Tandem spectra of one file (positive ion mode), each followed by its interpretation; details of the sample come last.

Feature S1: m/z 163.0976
#1 81.0452;29.3 = C4H5N2+ (C4H6N2 lost)
#2 82.0531;15.0
#3 83.0617;17.5 = C4H7N2+ (C4H4N2 lost)
#4 95.0607;18.9 = C5H7N2+ (C3H4N2 lost)
#5 97.0764;13.4 = C5H9N2+ (C3H2N2 lost)
#6 107.0607;10.8 = C6H7N2+ (C2H4N2 lost)
#7 120.0558;10.9 = C6H6N3+ (C2H5N lost)
#8 121.0761;13.7 = C7H9N2+ (CH2N2 lost)
#9 122.0714;70.7 = C6H8N3+ (C2H3N lost)
#10 123.0805;26.7 = C6H9N3+•
#11 124.0884;18.1 = C6H10N3+ (C2HN lost)
#12 136.0868;27.5 = C7H10N3+ (HCN lost)
#13 148.0887;12.0
#14 163.0976;100.0 = precursor
The ion is C8H11N4+. Retention 552 s.

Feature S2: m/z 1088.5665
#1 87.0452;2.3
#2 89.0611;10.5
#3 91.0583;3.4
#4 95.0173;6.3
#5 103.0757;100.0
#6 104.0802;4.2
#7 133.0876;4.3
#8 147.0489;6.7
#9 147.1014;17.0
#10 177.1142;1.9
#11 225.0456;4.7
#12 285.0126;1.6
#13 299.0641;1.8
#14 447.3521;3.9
Not annotated. Retention 566 s.

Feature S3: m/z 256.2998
#1 144.1746;13.7 = C9H22N+ (C8H16 lost)
#2 145.1780;1.5
#3 186.2216;0.7 = C12H28N+ (C5H10 lost)
#4 256.2994;100.0 = precursor
The ion is C17H38N+. Class: Organonitrogen compounds. Retention 536 s.

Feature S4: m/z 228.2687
#1 110.0715;1.1
#2 116.1435;24.7 = C7H18N+ (C8H16 lost)
#3 117.1470;1.9
#4 144.1744;0.5
#5 146.0712;0.5
#6 147.0663;1.8
#7 147.0789;0.6
#8 148.0868;0.6
#9 186.2212;0.6
#10 187.0976;1.4
#11 188.0923;1.4
#12 188.1056;1.9
#13 228.2683;100.0 = precursor
The ion is C15H34N+. Class: Organonitrogen compounds. Retention 562 s.

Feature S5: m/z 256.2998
#1 144.1746;13.7 = C9H22N+ (C8H16 lost)
#2 145.1780;1.6
#3 186.2217;0.6 = C12H28N+ (C5H10 lost)
#4 256.2995;100.0 = precursor
The ion is C17H38N+. Class: Organonitrogen compounds. Retention 547 s.

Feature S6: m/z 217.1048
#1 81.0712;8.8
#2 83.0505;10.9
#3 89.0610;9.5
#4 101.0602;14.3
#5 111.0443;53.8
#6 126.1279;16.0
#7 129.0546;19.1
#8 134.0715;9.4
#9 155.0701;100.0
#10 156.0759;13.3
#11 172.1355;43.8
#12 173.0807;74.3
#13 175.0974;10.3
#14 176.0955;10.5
Unassigned. Retention 534 s.

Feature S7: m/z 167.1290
#1 83.0609;5.9 = C4H7N2+ (C4H8N2 lost)
#2 84.0813;7.2 = C5H10N+ (C3H5N3 lost)
#3 85.0765;7.3 = C4H9N2+ (C4H6N2 lost)
#4 97.0764;6.6 = C5H9N2+ (C3H6N2 lost)
#5 109.0763;20.4 = C6H9N2+ (C2H6N2 lost)
#6 110.0718;6.3 = C5H8N3+ (C3H7N lost)
#7 111.0919;23.0 = C6H11N2+ (C2H4N2 lost)
#8 122.0714;6.5 = C6H8N3+ (C2H7N lost)
#9 124.0870;13.7 = C6H10N3+ (C2H5N lost)
#10 125.0823;100.0 = C5H9N4+ (C3H6 lost)
#11 126.0857;6.1
#12 126.1026;9.8 = C6H12N3+ (C2H3N lost)
#13 150.1024;17.9 = C8H12N3+ (NH3 lost)
#14 167.1289;22.6 = precursor
C8H15N4+; most likely C8H14N4 as [M+H]+. No structure assigned. Retention 556 s.

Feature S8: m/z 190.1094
#1 107.0606;19.4 = C6H7N2+ (C3H5N3 lost)
#2 108.0561;20.3 = C5H6N3+ (C4H6N2 lost)
#3 109.0762;18.7 = C6H9N2+ (C3H3N3 lost)
#4 110.0715;27.4 = C5H8N3+ (C4H4N2 lost)
#5 122.0714;20.9 = C6H8N3+ (C3H4N2 lost)
#6 124.0871;17.1 = C6H10N3+ (C3H2N2 lost)
#7 148.0866;32.0 = C8H10N3+ (CH2N2 lost)
#8 149.0820;100.0 = C7H9N4+ (C2H3N lost)
#9 150.0914;22.1 = C7H10N4+•
#10 150.1043;17.0
#11 151.0980;19.7 = C7H11N4+ (C2HN lost)
#12 163.0974;16.4 = C8H11N4+ (HCN lost)
#13 173.0819;17.0 = C9H9N4+ (NH3 lost)
#14 190.1086;63.5 = precursor
The ion is C9H12N5+. Retention 562 s.

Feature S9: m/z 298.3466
#1 81.0705;0.6
#2 83.0860;0.8
#3 85.1016;0.8
#4 95.0858;0.7
#5 97.1018;0.5
#6 102.1280;1.9 = C6H16N+ (C14H28 lost)
#7 109.1015;0.5
#8 123.0918;2.0
#9 151.0866;0.7
#10 186.2215;21.3 = C12H28N+ (C8H16 lost)
#11 187.2250;3.1
#12 214.2528;0.7
#13 298.3463;100.0 = precursor
The ion is C20H44N+. Class: Organonitrogen compounds. Retention 538 s.

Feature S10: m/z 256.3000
#1 144.1746;14.4 = C9H22N+ (C8H16 lost)
#2 145.1782;1.6
#3 186.2218;0.6 = C12H28N+ (C5H10 lost)
#4 256.2995;100.0 = precursor
The ion is C17H38N+. Class: Organonitrogen compounds. Retention 559 s.

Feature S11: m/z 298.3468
#1 85.1016;0.5
#2 97.1015;0.5
#3 102.1280;2.0 = C6H16N+ (C14H28 lost)
#4 123.0918;1.8
#5 151.0867;0.6
#6 184.2056;0.6
#7 184.8891;0.7
#8 186.2215;20.9 = C12H28N+ (C8H16 lost)
#9 187.2249;3.2
#10 214.2524;0.6
#11 298.3463;100.0 = precursor
The ion is C20H44N+. Class: Organonitrogen compounds. Retention 555 s.

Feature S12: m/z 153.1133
#1 83.0609;9.7 = C4H7N2+ (C3H6N2 lost)
#2 85.0765;15.3 = C4H9N2+ (C3H4N2 lost)
#3 89.0024;7.6
#4 95.0608;22.6 = C5H7N2+ (C2H6N2 lost)
#5 97.0764;10.8 = C5H9N2+ (C2H4N2 lost)
#6 109.0763;15.1 = C6H9N2+ (CH4N2 lost)
#7 110.0716;29.1 = C5H8N3+ (C2H5N lost)
#8 111.0801;18.4
#9 111.0919;54.8 = C6H11N2+ (CH2N2 lost)
#10 112.0872;100.0 = C5H10N3+ (C2H3N lost)
#11 113.1075;10.4 = C6H13N2+ (CN2 lost)
#12 114.1028;17.5 = C5H12N3+ (C2HN lost)
#13 136.0868;27.7 = C7H10N3+ (NH3 lost)
#14 153.1133;90.0 = precursor
The ion is C7H13N4+. Retention 551 s.

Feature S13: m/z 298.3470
#1 85.1016;0.7
#2 102.1281;1.8 = C6H16N+ (C14H28 lost)
#3 103.0758;0.5
#4 123.0919;1.4
#5 151.0865;0.7
#6 186.2215;20.5 = C12H28N+ (C8H16 lost)
#7 187.2250;3.0
#8 214.2533;0.8
#9 298.3464;100.0 = precursor
The ion is C20H44N+. Class: Organonitrogen compounds. Retention 567 s.

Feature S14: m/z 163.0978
#1 81.0452;29.4 = C4H5N2+ (C4H6N2 lost)
#2 82.0530;17.0
#3 83.0609;15.9 = C4H7N2+ (C4H4N2 lost)
#4 95.0608;17.7 = C5H7N2+ (C3H4N2 lost)
#5 97.0764;12.6 = C5H9N2+ (C3H2N2 lost)
#6 120.0558;10.4 = C6H6N3+ (C2H5N lost)
#7 121.0762;13.7 = C7H9N2+ (CH2N2 lost)
#8 122.0714;72.0 = C6H8N3+ (C2H3N lost)
#9 123.0667;10.6 = C5H7N4+ (C3H4 lost)
#10 123.0792;24.4 = C6H9N3+•
#11 124.0870;15.6 = C6H10N3+ (C2HN lost)
#12 136.0868;29.9 = C7H10N3+ (HCN lost)
#13 148.0864;10.8
#14 163.0976;100.0 = precursor
The ion is C8H11N4+. Retention 558 s.

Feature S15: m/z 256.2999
#1 144.1745;13.4 = C9H22N+ (C8H16 lost)
#2 145.1780;1.5
#3 186.2217;0.6 = C12H28N+ (C5H10 lost)
#4 256.2994;100.0 = precursor
The ion is C17H38N+. Class: Organonitrogen compounds. Retention 542 s.

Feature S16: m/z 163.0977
#1 81.0453;26.0 = C4H5N2+ (C4H6N2 lost)
#2 82.0530;13.8
#3 83.0609;17.3 = C4H7N2+ (C4H4N2 lost)
#4 95.0608;17.7 = C5H7N2+ (C3H4N2 lost)
#5 97.0764;12.4 = C5H9N2+ (C3H2N2 lost)
#6 107.0607;10.4 = C6H7N2+ (C2H4N2 lost)
#7 121.0761;13.0 = C7H9N2+ (CH2N2 lost)
#8 122.0714;69.3 = C6H8N3+ (C2H3N lost)
#9 123.0680;12.0 = C5H7N4+ (C3H4 lost)
#10 123.0806;24.4 = C6H9N3+•
#11 124.0884;18.4 = C6H10N3+ (C2HN lost)
#12 136.0868;28.9 = C7H10N3+ (HCN lost)
#13 148.0886;13.7
#14 163.0976;100.0 = precursor
The ion is C8H11N4+. Retention 546 s.

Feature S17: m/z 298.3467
#1 85.1017;0.6
#2 102.1281;1.6 = C6H16N+ (C14H28 lost)
#3 123.0917;1.9
#4 151.0863;0.8
#5 184.2050;0.6
#6 186.2214;20.2 = C12H28N+ (C8H16 lost)
#7 187.2248;3.3
#8 214.2525;0.7
#9 298.3462;100.0 = precursor
The ion is C20H44N+. Class: Organonitrogen compounds. Retention 550 s.

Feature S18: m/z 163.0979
#1 81.0453;33.5 = C4H5N2+ (C4H6N2 lost)
#2 82.0530;23.5
#3 83.0609;16.1 = C4H7N2+ (C4H4N2 lost)
#4 95.0607;20.7 = C5H7N2+ (C3H4N2 lost)
#5 97.0764;12.7 = C5H9N2+ (C3H2N2 lost)
#6 121.0762;12.9 = C7H9N2+ (CH2N2 lost)
#7 122.0714;81.6 = C6H8N3+ (C2H3N lost)
#8 123.0667;9.9 = C5H7N4+ (C3H4 lost)
#9 123.0791;27.4 = C6H9N3+•
#10 124.0870;15.2 = C6H10N3+ (C2HN lost)
#11 136.0868;32.0 = C7H10N3+ (HCN lost)
#12 140.0816;9.5
#13 148.0864;9.1
#14 163.0976;100.0 = precursor
The ion is C8H11N4+. Retention 563 s.

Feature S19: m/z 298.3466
#1 81.0705;0.5
#2 83.0860;0.6
#3 85.1015;0.7
#4 95.0859;0.6
#5 102.1281;2.2 = C6H16N+ (C14H28 lost)
#6 109.1013;0.6
#7 123.0918;2.5
#8 151.0864;0.8
#9 184.2052;0.6
#10 184.8892;0.7
#11 186.2216;22.7 = C12H28N+ (C8H16 lost)
#12 187.2248;3.3
#13 214.2531;0.7
#14 298.3464;100.0 = precursor
The ion is C20H44N+. Class: Organonitrogen compounds. Retention 544 s.

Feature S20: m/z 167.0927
#1 83.0609;9.0 = C4H7N2+ (C3H4N2O lost)
#2 84.0813;6.8 = C5H10N+ (C2HN3O lost)
#3 85.0766;9.0 = C4H9N2+ (C3H2N2O lost)
#4 97.0764;7.7 = C5H9N2+ (C2H2N2O lost)
#5 98.0717;7.0 = C4H8N3+ (C3H3NO lost)
#6 109.0763;23.5 = C6H9N2+ (CH2N2O lost)
#7 110.0717;7.6 = C5H8N3+ (C2H3NO lost)
#8 111.0919;24.6 = C6H11N2+ (CN2O lost)
#9 122.0714;8.1 = C6H8N3+ (CH3NO lost)
#10 124.0870;22.3 = C6H10N3+ (HNCO lost)
#11 125.0822;100.0 = C5H9N4+ (C2H2O lost)
#12 126.1025;10.3
#13 150.1024;18.3
#14 167.0920;17.4 = precursor
The ion is C7H11N4O+. Class: Organonitrogen compounds. Retention 552 s.

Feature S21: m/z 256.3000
#1 144.1746;14.0 = C9H22N+ (C8H16 lost)
#2 145.1780;1.8
#3 186.2217;0.8 = C12H28N+ (C5H10 lost)
#4 256.2995;100.0 = precursor
The ion is C17H38N+. Class: Organonitrogen compounds. Retention 565 s.

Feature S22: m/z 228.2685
#1 85.1017;0.6
#2 116.1436;23.3 = C7H18N+ (C8H16 lost)
#3 117.1469;2.0
#4 144.1747;0.7
#5 188.0910;0.7
#6 228.2684;100.0 = precursor
The ion is C15H34N+. Class: Organonitrogen compounds. Retention 539 s.

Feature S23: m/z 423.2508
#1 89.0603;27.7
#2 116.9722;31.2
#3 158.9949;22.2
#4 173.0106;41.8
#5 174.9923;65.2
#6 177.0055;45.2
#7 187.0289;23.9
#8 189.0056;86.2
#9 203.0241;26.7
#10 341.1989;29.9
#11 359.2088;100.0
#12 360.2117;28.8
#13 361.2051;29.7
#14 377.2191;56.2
No confident match or formula. Retention 539 s.

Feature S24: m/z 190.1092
#1 107.0620;18.3
#2 108.0560;22.2 = C5H6N3+ (C4H6N2 lost)
#3 109.0763;25.2 = C6H9N2+ (C3H3N3 lost)
#4 110.0716;31.0 = C5H8N3+ (C4H4N2 lost)
#5 122.0715;22.6 = C6H8N3+ (C3H4N2 lost)
#6 124.0886;16.5
#7 148.0888;39.0
#8 149.0820;100.0 = C7H9N4+ (C2H3N lost)
#9 150.0915;25.7 = C7H10N4+•
#10 150.1044;19.9
#11 151.0995;20.9
#12 163.0979;19.5 = C8H11N4+ (HCN lost)
#13 173.0821;20.6 = C9H9N4+ (NH3 lost)
#14 190.1087;63.7 = precursor
The ion is C9H12N5+. Retention 556 s.

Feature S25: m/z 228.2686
#1 116.1435;23.6 = C7H18N+ (C8H16 lost)
#2 117.1469;2.0
#3 144.1745;0.6
#4 163.9647;0.7
#5 187.0979;0.5
#6 188.0927;0.5
#7 228.2683;100.0 = precursor
The ion is C15H34N+. Class: Organonitrogen compounds. Retention 545 s.

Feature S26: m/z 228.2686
#1 110.0714;1.0
#2 116.1435;24.5 = C7H18N+ (C8H16 lost)
#3 117.1469;2.4
#4 144.1745;0.7
#5 147.0661;1.0
#6 148.0869;0.5
#7 161.0818;0.7
#8 186.2218;0.7
#9 187.0974;1.3
#10 188.0912;1.2
#11 188.1080;0.8
#12 189.1010;0.5
#13 228.2684;100.0 = precursor
The ion is C15H34N+. Class: Organonitrogen compounds. Retention 556 s.

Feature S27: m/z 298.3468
#1 83.0860;0.6
#2 85.1018;0.6
#3 95.0857;0.6
#4 102.1281;1.9 = C6H16N+ (C14H28 lost)
#5 123.0918;1.8
#6 151.0864;0.6
#7 184.8890;0.5
#8 186.2215;21.2 = C12H28N+ (C8H16 lost)
#9 187.2249;3.2
#10 214.2523;0.8
#11 298.3463;100.0 = precursor
The ion is C20H44N+. Class: Organonitrogen compounds. Retention 561 s.

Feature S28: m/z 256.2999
#1 144.1746;14.0 = C9H22N+ (C8H16 lost)
#2 145.1780;1.3
#3 186.2216;0.8 = C12H28N+ (C5H10 lost)
#4 256.2995;100.0 = precursor
The ion is C17H38N+. Class: Organonitrogen compounds. Retention 553 s.

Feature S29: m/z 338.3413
#1 81.0705;25.5 = C6H9+
#2 83.0861;32.4 = C6H11+
#3 85.1023;13.0 = C6H13+
#4 95.0860;32.5 = C7H11+
#5 97.1027;31.8 = C7H13+
#6 109.1014;25.1 = C8H13+
#7 111.1184;15.0 = C8H15+
#8 123.1182;17.0 = C9H15+
#9 135.1185;16.5
#10 149.1347;14.0
#11 217.1104;15.4
#12 256.2675;13.7
#13 303.3093;16.2
#14 338.3414;100.0 = precursor
The ion is C22H44NO+. Retention 543 s.

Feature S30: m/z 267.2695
#1 81.0705;66.2 = C6H9+ (C12H26O lost)
#2 83.0869;56.7 = C6H11+ (C12H24O lost)
#3 85.1017;60.7 = C6H13+ (C12H22O lost)
#4 87.0454;17.4
#5 95.0859;100.0 = C7H11+ (C11H24O lost)
#6 97.1017;50.8 = C7H13+ (C11H22O lost)
#7 98.9845;29.0
#8 103.0768;19.5
#9 109.1015;59.3 = C8H13+ (C10H22O lost)
#10 110.0724;6.1
#11 111.1184;17.8
#12 123.1170;24.2 = C9H15+ (C9H20O lost)
#13 136.0625;6.9
#14 226.2557;6.5
The ion is C18H35O+. Class: Fatty Acyls. Retention 541 s.
Structure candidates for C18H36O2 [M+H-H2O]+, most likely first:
stearic acid, CCCCCCCCCCCCCCCCCC(=O)O: 0.10
other: 0.90

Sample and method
MS platform: Q Exactive
Study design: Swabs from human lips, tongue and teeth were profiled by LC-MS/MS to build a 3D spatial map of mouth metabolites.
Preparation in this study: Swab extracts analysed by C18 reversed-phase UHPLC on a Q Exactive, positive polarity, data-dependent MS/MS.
Run type: standard
Method: C18 RP-UHPLC, Q Exactive, positive mode
Data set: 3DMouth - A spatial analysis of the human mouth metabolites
Tags: Human, Swab, Mouth, Teeth
